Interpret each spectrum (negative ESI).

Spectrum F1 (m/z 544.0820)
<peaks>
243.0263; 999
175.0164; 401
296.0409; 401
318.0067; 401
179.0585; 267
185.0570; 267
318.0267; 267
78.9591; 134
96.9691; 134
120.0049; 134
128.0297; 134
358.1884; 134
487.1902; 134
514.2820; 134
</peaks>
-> Unassigned. tR 7.1 min.

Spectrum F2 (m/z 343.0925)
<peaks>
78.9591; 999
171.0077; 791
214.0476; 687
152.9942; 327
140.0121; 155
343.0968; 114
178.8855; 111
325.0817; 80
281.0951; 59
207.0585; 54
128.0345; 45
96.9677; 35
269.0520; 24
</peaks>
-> C10H20N2O9P-; most likely C10H21N2O9P as [M-H]-. No structure assigned. Class: Carboxylic acids and derivatives. Estimated probability 0.97. tR 7.2 min.
Possible structures for C10H21N2O9P [M-H]- (probability): NC(CCC(=O)NCCOP(=O)(O)OCC(O)CO)C(=O)O (in silico) 0.20; NC(=O)CCC(NCCOP(=O)(O)OCC(O)CO)C(=O)O (in silico) 0.03; none of these 0.77
Peak formulas, by exact mass: 325.0817 C10H18N2O8P- (H2O lost); 214.0476 C5H13NO6P-; 140.0121 C2H7NO4P-; 128.0345 C5H6NO3-; 78.9591 O3P-

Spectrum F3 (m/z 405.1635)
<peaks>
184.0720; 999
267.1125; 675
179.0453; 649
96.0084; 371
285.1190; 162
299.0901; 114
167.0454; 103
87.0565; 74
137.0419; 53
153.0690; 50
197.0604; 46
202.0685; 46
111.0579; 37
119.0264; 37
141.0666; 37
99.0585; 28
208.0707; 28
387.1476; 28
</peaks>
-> C15H25N4O9-; most likely C15H26N4O9 as [M-H]-. No structure assigned. Estimated probability 0.94. tR 7.2 min.
Possible structures for C15H26N4O9 [M-H]- (probability): CC(=O)NC1C(NC(=O)CC(NC(=O)C(C)N)C(=O)O)OC(CO)C(O)C1O (in silico) 0.19; none of these 0.81
Peak formulas, by exact mass: 299.0901 C12H15N2O7-; 267.1125 C13H17NO5-•; 202.0685 C3H12N3O7-; 197.0604 C13H9O2-; 184.0720 C7H10N3O3-; 179.0453 C8H7N2O3-; 167.0454 C7H7N2O3-; 96.0084 C4H2NO2-; 87.0565 C3H7N2O-

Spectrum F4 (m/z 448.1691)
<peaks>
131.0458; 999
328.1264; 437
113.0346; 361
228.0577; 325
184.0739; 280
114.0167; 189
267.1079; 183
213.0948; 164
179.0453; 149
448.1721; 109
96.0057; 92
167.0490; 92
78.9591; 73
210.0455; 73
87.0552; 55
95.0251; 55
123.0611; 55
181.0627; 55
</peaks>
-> C16H26N5O10-; most likely C16H27N5O10 as [M-H]-. No structure assigned. Estimated probability 0.95. tR 7.2 min.
Peak formulas, by exact mass: 448.1721 C16H26N5O10- (precursor); 181.0627 C8H9N2O3-; 179.0453 C8H7N2O3-; 131.0458 C4H7N2O3-; 113.0346 C4H5N2O2-; 95.0251 C4H3N2O-

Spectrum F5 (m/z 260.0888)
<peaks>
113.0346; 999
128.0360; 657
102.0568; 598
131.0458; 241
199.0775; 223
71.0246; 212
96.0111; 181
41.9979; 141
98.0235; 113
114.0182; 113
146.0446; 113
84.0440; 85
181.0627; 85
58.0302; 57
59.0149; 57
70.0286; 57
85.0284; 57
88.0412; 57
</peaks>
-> Composition C9H14N3O6-; not identified further. Class: Carboxylic acids and derivatives. Estimated probability 1.00. tR 7.2 min.
Peak formulas, by exact mass: 181.0627 C8H9N2O3- (CH5NO3 lost); 146.0446 C5H8NO4-; 131.0458 C4H7N2O3-; 128.0360 C5H6NO3-; 113.0346 C4H5N2O2-; 102.0568 C4H8NO2-; 98.0235 C4H4NO2-; 88.0412 C3H6NO2-; 85.0284 C4H5O2-; 71.0246 C2H3N2O-; 70.0286 C3H4NO-; 59.0149 C2H3O2-; 58.0302 C2H4NO-; 41.9979 CNO-

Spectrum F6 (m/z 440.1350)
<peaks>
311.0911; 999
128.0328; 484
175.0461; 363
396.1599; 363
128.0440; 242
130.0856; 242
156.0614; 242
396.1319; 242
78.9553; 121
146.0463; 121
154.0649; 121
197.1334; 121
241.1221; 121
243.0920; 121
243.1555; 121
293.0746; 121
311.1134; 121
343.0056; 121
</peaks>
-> [M-H]- of C19H19N7O6: folic acid, Nc1nc(=O)c2nc(CNc3ccc(C(=O)NC(CCC(=O)O)C(=O)O)cc3)cnc2[nH]1, or an isomer much like it. Class: Carboxylic acids and derivatives. Estimated probability 1.00. tR 7.2 min.
Possible structures for C19H19N7O6 [M-H]- (probability): folic acid, Nc1nc(=O)c2nc(CNc3ccc(C(=O)NC(CCC(=O)O)C(=O)O)cc3)cnc2[nH]1 0.47; Nc1nc2nc(CNc3ccc(C(=O)NC(CCC(=O)O)C(=O)O)cc3)cnc2c(=O)[nH]1 0.04; none of these 0.49
Peak formulas, by exact mass: 293.0746 C11H11N5O5-•; 154.0649 C11H8N-

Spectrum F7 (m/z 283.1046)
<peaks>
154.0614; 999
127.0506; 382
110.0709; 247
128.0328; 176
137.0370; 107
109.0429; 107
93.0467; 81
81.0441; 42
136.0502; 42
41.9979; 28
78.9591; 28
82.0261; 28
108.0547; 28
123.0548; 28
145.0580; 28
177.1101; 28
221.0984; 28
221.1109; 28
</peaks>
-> C11H15N4O5-; most likely C11H16N4O5 as [M-H]-. No structure assigned. Class: Carboxylic acids and derivatives. Estimated probability 0.99. tR 7.2 min.
Possible structures for C11H16N4O5 [M-H]- (probability): gamma-Glu-His, NC(CCC(=O)NC(Cc1cnc[nH]1)C(=O)O)C(=O)O 0.50; none of these 0.50
Peak formulas, by exact mass: 154.0614 C6H8N3O2-; 127.0506 C5H7N2O2-; 93.0467 C5H5N2-

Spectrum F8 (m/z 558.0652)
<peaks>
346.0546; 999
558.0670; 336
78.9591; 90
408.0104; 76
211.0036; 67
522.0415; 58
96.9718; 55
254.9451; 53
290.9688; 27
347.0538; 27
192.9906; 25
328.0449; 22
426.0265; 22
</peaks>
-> Putatively Adenosine 5'-diphosphoribose (C15H23N5O14P2, [M-H]-): Nc1ncnc2c1ncn2C1OC(COP(=O)(O)OP(=O)(O)OCC(O)C(O)C(O)C=O)C(O)C1O. (Purine nucleotides). tR 7.3 min.
Peak formulas, by exact mass: 558.0670 C15H22N5O14P2- (precursor); 78.9591 O3P- metaphosphate

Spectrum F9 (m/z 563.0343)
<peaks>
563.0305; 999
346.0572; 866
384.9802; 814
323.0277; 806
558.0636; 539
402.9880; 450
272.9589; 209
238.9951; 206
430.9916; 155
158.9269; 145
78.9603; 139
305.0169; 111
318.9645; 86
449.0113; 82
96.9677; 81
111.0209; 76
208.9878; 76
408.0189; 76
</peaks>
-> C15H21N2O17P2-; most likely C15H22N2O17P2 as [M-H]-. No structure assigned. Class: Pyrimidine nucleotides. Estimated probability 0.92. tR 7.3 min.
Possible structures for C15H22N2O17P2 [M-H]- (probability): O=CC1OC(OP(=O)(O)OP(=O)(O)OCC2OC(n3ccc(=O)[nH]c3=O)C(O)C2O)C(O)C(O)C1O 0.30; none of these 0.70
Peak formulas, by exact mass: 563.0305 C15H21N2O17P2- (precursor); 430.9916 C10H13N2O13P2-; 208.9878 C4H7N2O4P2-

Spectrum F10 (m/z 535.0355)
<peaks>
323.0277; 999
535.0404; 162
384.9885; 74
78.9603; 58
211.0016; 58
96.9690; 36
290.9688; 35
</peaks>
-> C14H21N2O16P2-; most likely C14H22N2O16P2 as [M-H]-. No structure assigned. Class: Pyrimidine nucleotides. Estimated probability 1.00. tR 7.4 min.
Possible structures for C14H22N2O16P2 [M-H]- (probability): UDP-xylose, O=c1nc(O)ccn1C1OC(COP(=O)(O)OP(=O)(O)OC2OCC(O)C(O)C2O)C(O)C1O 0.30; O=c1ccn(C2OC(COP(=O)(O)OP(=O)(O)OC3OC(CO)C(O)C3O)C(O)C2O)c(=O)[nH]1 0.21; Uridine 5'-(alpha-apio-furanosyl pyrophosphate), O=c1ccn(C2OC(COP(=O)(O)OP(=O)(O)OC3OCC(O)(CO)C3O)C(O)C2O)c(=O)[nH]1 0.07; O=c1ccn(C2OC(COP(=O)(O)OP(=O)(O)OCC3OC(O)C(O)C3O)C(O)C2O)c(=O)[nH]1 0.03; none of these 0.39
Peak formulas, by exact mass: 535.0404 C14H21N2O16P2- (precursor); 211.0016 C5H8O7P-

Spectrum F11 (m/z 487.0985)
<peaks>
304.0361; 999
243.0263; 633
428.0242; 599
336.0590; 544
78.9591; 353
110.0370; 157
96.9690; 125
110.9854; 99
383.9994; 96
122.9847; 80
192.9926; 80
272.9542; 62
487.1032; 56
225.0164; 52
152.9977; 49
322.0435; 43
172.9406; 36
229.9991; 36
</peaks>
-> [M-H]- of C14H26N4O11P2. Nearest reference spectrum Citicoline, C1(O)C(O)C(COP(=O)(O)OP(=O)([O-])OCC[N+](C)(C)C)OC1n1ccc(N)nc1=O; the fit is partial, so an isomer is as likely. (Pyrimidine nucleotides). tR 7.4 min.
Peak formulas, by exact mass: 487.1032 C14H25N4O11P2- (precursor); 383.9994 C9H12N3O10P2-; 229.9991 C4H10NO6P2-; 122.9847 C2H4O4P-; 96.9690 H2O4P-; 78.9591 O3P-

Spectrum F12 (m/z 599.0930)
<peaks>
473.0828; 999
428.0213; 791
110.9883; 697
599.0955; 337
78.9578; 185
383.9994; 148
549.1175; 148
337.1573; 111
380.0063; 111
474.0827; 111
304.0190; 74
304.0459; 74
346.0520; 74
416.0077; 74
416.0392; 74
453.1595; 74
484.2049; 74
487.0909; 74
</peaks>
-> Unassigned. tR 7.4 min.

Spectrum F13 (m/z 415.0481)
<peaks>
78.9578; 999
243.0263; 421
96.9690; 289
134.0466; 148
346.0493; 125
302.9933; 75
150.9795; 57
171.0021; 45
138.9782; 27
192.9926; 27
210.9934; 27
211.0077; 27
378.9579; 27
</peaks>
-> Unassigned. tR 7.4 min.

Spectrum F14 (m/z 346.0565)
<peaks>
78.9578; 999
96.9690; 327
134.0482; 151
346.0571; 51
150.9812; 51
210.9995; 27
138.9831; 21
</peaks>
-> C10H14N5O7P, seen as [M-H]-. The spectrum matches adenosine 5'-monophosphate, Nc1ncnc2c1ncn2C1OC(COP(=O)(O)O)C(O)C1O (MSI level 2). The isomer 2'-Deoxyguanosine 5'-monophosphate (Nc1nc(=O)c2ncn(C3CC(O)C(COP(=O)(O)O)O3)c2[nH]1) fits about as well. tR 7.5 min.
Peak formulas, by exact mass: 346.0571 C10H13N5O7P- (precursor); 96.9690 H2O4P-; 78.9578 O3P-

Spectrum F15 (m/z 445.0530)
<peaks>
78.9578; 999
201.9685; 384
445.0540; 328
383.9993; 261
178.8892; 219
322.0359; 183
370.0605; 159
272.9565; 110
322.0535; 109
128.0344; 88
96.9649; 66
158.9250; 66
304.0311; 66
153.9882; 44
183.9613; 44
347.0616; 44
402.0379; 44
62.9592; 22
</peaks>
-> C11H20N4O11P2, [M-H]-: Cdp-ethanolamine or an isomer (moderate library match). OP(=O)(OCCN)OP(=O)(O)OCC1OC(n2ccc(N)nc2=O)C(O)C1O. tR 7.5 min.
Peak formulas, by exact mass: 445.0540 C11H19N4O11P2- (precursor); 383.9993 C9H12N3O10P2- (C2H7NO lost); 272.9565 C5H7O9P2-; 201.9685 C2H6NO6P2-; 78.9578 O3P-

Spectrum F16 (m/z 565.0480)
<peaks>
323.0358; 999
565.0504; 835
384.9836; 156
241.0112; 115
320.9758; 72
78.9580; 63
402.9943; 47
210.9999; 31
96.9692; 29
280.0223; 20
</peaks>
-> Composition C15H23N2O17P2-; not identified further. Class: Pyrimidine nucleotides. Estimated probability 1.00. tR 7.6 min.
Peak formulas, by exact mass: 565.0504 C15H23N2O17P2- (precursor); 402.9943 C9H13N2O12P2-; 384.9836 C9H11N2O11P2-; 78.9580 O3P-

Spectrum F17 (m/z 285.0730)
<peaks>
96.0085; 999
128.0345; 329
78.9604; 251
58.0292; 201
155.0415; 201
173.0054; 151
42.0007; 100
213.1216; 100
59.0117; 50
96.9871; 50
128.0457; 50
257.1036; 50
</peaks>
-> C11H13N2O7-; most likely C11H14N2O7 as [M-H]-. No structure assigned. Class: Carboxylic acids and derivatives. Estimated probability 0.93. tR 7.6 min.
Possible structures for C11H14N2O7 [M-H]- (probability): CC(=O)NC1CC(=O)N(C(CCC(=O)O)C(=O)O)C1=O (in silico) 0.20; none of these 0.80
Peak formulas, by exact mass: 128.0345 C5H6NO3-; 96.0085 C4H2NO2-; 58.0292 C2H4NO-

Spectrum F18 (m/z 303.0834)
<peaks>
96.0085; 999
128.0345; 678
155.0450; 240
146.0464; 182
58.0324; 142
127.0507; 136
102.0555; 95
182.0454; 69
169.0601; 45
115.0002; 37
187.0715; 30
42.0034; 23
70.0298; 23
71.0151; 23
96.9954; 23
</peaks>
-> Neutral formula C11H16N2O8 ([M-H]-); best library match spaglumic acid, SMILES CC(=O)NC(CC(=O)O)C(=O)NC(CCC(=O)O)C(=O)O. tR 7.6 min.
Peak formulas, by exact mass: 182.0454 C8H8NO4-; 155.0450 C6H7N2O3-; 146.0464 C5H8NO4- from *NC(CCC(=O)O)C(=O)O; 128.0345 C5H6NO3- from *C(CC(=O)O)NC(C)=O; 102.0555 C4H8NO2-; 96.0085 C4H2NO2-; 70.0298 C3H4NO-

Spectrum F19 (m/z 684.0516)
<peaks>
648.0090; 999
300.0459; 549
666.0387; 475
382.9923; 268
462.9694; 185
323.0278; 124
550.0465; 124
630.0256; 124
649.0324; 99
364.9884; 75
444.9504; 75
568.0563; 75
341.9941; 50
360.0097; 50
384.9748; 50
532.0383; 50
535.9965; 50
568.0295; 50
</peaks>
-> C20H24F2NO21S- fits the precursor and fragments; [M-H]- of C20H25F2NO21S. Structure not assigned. tR 7.6 min.
Peak formulas, by exact mass: 666.0387 C20H22F2NO20S- (H2O lost); 649.0324 C20H22FO21S- (H2FN lost); 648.0090 C20H18F2O20S-•; 630.0256 C20H18F2NO18S- (3 H2O lost)

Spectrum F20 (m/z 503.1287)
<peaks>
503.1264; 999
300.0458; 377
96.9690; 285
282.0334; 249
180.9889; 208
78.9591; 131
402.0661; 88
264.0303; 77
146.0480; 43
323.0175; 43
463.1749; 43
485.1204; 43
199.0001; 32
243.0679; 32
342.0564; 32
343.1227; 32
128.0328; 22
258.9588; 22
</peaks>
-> C16H28N2O14P-; most likely C16H29N2O14P as [M-H]-. No structure assigned. Class: Organooxygen compounds. Estimated probability 0.93. tR 7.7 min.
Possible structures for C16H29N2O14P [M-H]- (probability): diacetylchitobiose-6'-phosphate, CC(=O)NC1C(O)OC(CO)C(OC2OC(COP(=O)(O)O)C(O)C(O)C2NC(C)=O)C1O 0.08; alpha-ManpAc-(1-P-6)-ManpAc, CC(=O)NC1C(O)OC(COP(=O)(O)OC2OC(CO)C(O)C(O)C2NC(C)=O)C(O)C1O 0.05; none of these 0.87
Peak formulas, by exact mass: 503.1264 C16H28N2O14P- (precursor); 485.1204 C16H26N2O13P- (H2O lost); 343.1227 C12H23O11-; 323.0175 C10H12O10P-; 146.0480 C8H6N2O-•; 96.9690 H2O4P-; 78.9591 O3P-

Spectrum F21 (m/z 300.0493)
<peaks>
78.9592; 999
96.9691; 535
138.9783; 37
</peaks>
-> Composition C8H15NO9P-; not identified further. Class: Organooxygen compounds. Possibly formed in the source. Estimated probability 1.00. tR 7.7 min.
Peak formulas, by exact mass: 96.9691 H2O4P-; 78.9592 O3P-

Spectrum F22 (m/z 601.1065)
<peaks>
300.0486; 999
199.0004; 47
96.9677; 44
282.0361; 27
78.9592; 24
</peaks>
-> Composition C16H31N2O18P2-; not identified further. Estimated probability 0.98. tR 7.7 min.
Peak formulas, by exact mass: 300.0486 C8H15NO9P-

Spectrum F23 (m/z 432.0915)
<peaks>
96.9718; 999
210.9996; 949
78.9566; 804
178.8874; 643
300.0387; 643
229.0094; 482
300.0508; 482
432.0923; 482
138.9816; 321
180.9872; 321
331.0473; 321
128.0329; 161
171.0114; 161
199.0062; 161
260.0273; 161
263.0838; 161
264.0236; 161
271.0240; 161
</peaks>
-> C13H23NO13P-; most likely C13H24NO13P as [M-H]-. No structure assigned. Class: Organooxygen compounds. Estimated probability 0.92. tR 7.7 min.
Peak formulas, by exact mass: 432.0923 C13H23NO13P- (precursor); 331.0473 C12H14NO8P-•; 300.0508 C8H15NO9P-; 300.0387 C12H13O7P-•; 271.0240 C7H12O9P-; 210.9996 C5H8O7P-

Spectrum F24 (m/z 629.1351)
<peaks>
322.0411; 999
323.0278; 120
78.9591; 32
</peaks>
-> C20H30N4O17P-; most likely C20H31N4O17P as [M-H]-. No structure assigned. Estimated probability 0.98. tR 7.7 min.
Possible structures for C20H31N4O17P [M-H]- (probability): CMP-N-glycoloyl-beta-neuraminic acid, Nc1ccn(C2OC(COP(=O)(O)OC3(C(=O)O)CC(O)C(NC(=O)CO)C(C(O)C(O)CO)O3)C(O)C2O)c(=O)n1 0.49; Nc1ccn(C2OC(COP(=O)(O)OCC(O)C(O)C3OC(O)(C(=O)O)CC(O)C3NC(=O)CO)C(O)C2O)c(=O)n1 0.04; CC(=O)NC1C(O)CC(OOP(=O)(O)OCC2OC(n3ccc(N)nc3=O)C(O)C2O)(C(=O)O)OC1C(O)C(O)CO 0.03; none of these 0.44
Peak formulas, by exact mass: 322.0411 C10H12NO11-

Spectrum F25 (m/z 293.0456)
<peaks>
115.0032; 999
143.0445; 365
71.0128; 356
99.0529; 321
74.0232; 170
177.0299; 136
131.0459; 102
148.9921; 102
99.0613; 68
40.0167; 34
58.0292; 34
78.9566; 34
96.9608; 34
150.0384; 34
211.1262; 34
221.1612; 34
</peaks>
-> C9H13N2O7S-; most likely C9H14N2O7S as [M-H]-. No structure assigned. Class: Carboxylic acids and derivatives. Estimated probability 0.99. tR 7.8 min.
Possible structures for C9H14N2O7S [M-H]- (probability): NC(CSC(CC(=O)O)C(=O)O)C(=O)NCC(=O)O (in silico) 0.16; none of these 0.84
Peak formulas, by exact mass: 177.0299 C8H5N2O3-; 148.9921 C4H5O4S-; 131.0459 C4H7N2O3-; 115.0032 C4H3O4-; 71.0128 C3H3O2-

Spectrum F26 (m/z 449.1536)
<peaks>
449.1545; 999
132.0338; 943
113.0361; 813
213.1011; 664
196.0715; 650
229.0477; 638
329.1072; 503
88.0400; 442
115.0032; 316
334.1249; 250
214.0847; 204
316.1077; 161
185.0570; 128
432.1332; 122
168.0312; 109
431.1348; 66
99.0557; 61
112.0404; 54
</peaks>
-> C16H25N4O11-; most likely C16H26N4O11 as [M-H]-. No structure assigned. Estimated probability 0.99. tR 7.8 min.
Possible structures for C16H26N4O11 [M-H]- (probability): CC(=O)NC1C(NC(=O)CC(N)C(=O)NC(CC(=O)O)C(=O)O)OC(CO)C(O)C1O (in silico) 0.12; none of these 0.88
Peak formulas, by exact mass: 449.1545 C16H25N4O11- (precursor); 334.1249 C12H20N3O8-; 229.0477 C8H9N2O6-; 213.1011 C10H15NO4-•; 196.0715 C8H10N3O3-; 185.0570 C7H9N2O4-; 168.0312 C7H6NO4-; 132.0338 C7H4N2O-•; 115.0032 C4H3O4-; 113.0361 C4H5N2O2-; 112.0404 C5H6NO2-; 99.0557 C4H7N2O-; 88.0400 C3H6NO2-

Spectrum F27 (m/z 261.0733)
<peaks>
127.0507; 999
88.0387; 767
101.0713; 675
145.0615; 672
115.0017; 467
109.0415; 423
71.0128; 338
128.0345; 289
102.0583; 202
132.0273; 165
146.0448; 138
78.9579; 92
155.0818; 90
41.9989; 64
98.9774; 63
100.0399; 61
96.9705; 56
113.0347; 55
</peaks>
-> Composition C9H13N2O7-; not identified further. Class: Carboxylic acids and derivatives. Estimated probability 1.00. tR 7.8 min.
Peak formulas, by exact mass: 155.0818 C7H11N2O2-; 146.0448 C5H8NO4-; 145.0615 C5H9N2O3-; 128.0345 C5H6NO3-; 127.0507 C5H7N2O2-; 113.0347 C4H5N2O2-; 109.0415 C5H5N2O-; 101.0713 C4H9N2O-; 100.0399 C4H6NO2-; 71.0128 C3H3O2-; 41.9989 CNO-

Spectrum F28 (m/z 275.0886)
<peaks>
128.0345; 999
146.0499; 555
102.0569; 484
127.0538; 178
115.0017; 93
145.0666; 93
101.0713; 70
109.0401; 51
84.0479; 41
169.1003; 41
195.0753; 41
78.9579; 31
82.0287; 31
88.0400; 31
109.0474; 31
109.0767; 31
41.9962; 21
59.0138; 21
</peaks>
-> Composition C10H15N2O7-; not identified further. Estimated probability 1.00. tR 7.8 min.
Peak formulas, by exact mass: 128.0345 C5H6NO3-; 109.0401 C5H5N2O-; 102.0569 C4H8NO2-; 101.0713 C4H9N2O-

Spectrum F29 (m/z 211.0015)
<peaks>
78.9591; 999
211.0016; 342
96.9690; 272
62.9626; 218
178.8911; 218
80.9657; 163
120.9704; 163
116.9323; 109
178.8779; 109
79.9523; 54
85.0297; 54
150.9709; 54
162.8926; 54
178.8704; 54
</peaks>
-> C5H8O7P-; most likely C5H9O7P as [M-H]-. No structure assigned. Estimated probability 0.91. tR 7.9 min.
Possible structures for C5H9O7P [M-H]- (probability): O=P1(O)OC2OCC(O)C(O)C2O1 0.06; O=P1(O)OC2OC(CO)C(O)C2O1 0.04; none of these 0.90
Peak formulas, by exact mass: 211.0016 C5H8O7P- (precursor); 120.9704 C2H2O4P- (C3H6O3 lost); 96.9690 H2O4P-; 85.0297 C4H5O2-; 78.9591 O3P-

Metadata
Organism or sample type: Homo sapiens
Acquired on: ABI Sciex 6600 TripleTOF
Study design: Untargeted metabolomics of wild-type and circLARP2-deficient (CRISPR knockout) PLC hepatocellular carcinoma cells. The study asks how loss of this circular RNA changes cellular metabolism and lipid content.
Material: Cultured cells
Strain: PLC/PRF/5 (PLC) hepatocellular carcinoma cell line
Genotype: wild type
Sample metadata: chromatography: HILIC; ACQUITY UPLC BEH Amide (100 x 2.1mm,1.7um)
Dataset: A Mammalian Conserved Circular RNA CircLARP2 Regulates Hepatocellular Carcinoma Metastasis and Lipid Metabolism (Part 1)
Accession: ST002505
